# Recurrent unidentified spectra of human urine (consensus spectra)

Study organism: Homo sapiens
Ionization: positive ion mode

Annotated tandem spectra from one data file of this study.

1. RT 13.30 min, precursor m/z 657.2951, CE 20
481.2627 100 C20H42NaO11+ loss of C6H8O6
657.2947 35 C26H50NaO17+ (precursor)
204.0866 5
274.0921 5
481.2216 4
236.9295 3
204.2267 3
395.9605 3
637.8679 3
88.0205 3
201.1146 3
460.7528 2
223.2487 2
Call: Ion C26H50NaO17+, likely [M+Na]+ of C26H50O17; structure open. Likely class: Organooxygen compounds. This ion alone may not settle the call. (p = 0.91)

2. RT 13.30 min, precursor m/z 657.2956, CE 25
481.2630 100 C20H42NaO11+ loss of C6H8O6
657.2963 8 C26H50NaO17+ (precursor)
274.0927 4
178.2275 4
405.7106 3
507.5830 2
585.7687 2
188.2255 2
488.5364 2
628.8306 2
Call: Ion C26H50NaO17+, likely [M+Na]+ of C26H50O17; structure open. Likely class: Organooxygen compounds. This ion alone may not settle the call. (p = 0.91)

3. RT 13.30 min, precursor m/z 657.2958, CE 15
657.2952 100 C26H50NaO17+ (precursor)
481.2626 47 C20H42NaO11+ loss of C6H8O6
274.0934 9
204.0868 8
572.6344 6
158.1647 5
130.9632 5
336.9011 5
65.0115 4
283.0569 4
467.7323 4
407.7649 4
328.9690 4
587.1621 4
Call: Ion C26H50NaO17+, likely [M+Na]+ of C26H50O17; structure open. This ion alone may not settle the call. (p = 0.91)

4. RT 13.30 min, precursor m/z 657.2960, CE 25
481.2629 100 C20H42NaO11+ loss of C6H8O6
657.2960 9 C26H50NaO17+ (precursor)
274.0931 3
204.0877 3
97.1115 2
168.0654 2
Call: Ion C26H50NaO17+, likely [M+Na]+ of C26H50O17; structure open. This ion alone may not settle the call. (p = 0.90)

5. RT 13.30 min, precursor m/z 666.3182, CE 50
103.0391 100 C4H7O3+
89.0599 57 C4H9O2+
87.0442 38 C4H7O2+
133.0858 12 C6H13O3+
178.2271 6
133.8769 4
542.0401 4
161.0400 4
159.0131 4
410.7718 3
539.5668 3
282.9673 3
329.8868 3
373.7831 3
Call: Ion C26H52NO18+, likely [M+NH4]+ of C26H48O18; structure open. (p = 0.93).
Ranked candidates for C26H48O18 [M+NH4]+: O=C(COCCOCCOCCOCCOCCOCCOCCOCCOCCO)OC1OC(C(=O)O)C(O)C(O)C1O (in silico) (0.09); O=C(O)COCCOCCOCCOCCOCCOCCOCCOCCOCCOC1OC(C(=O)O)C(O)C(O)C1O (in silico) (0.04); none of these (0.87)
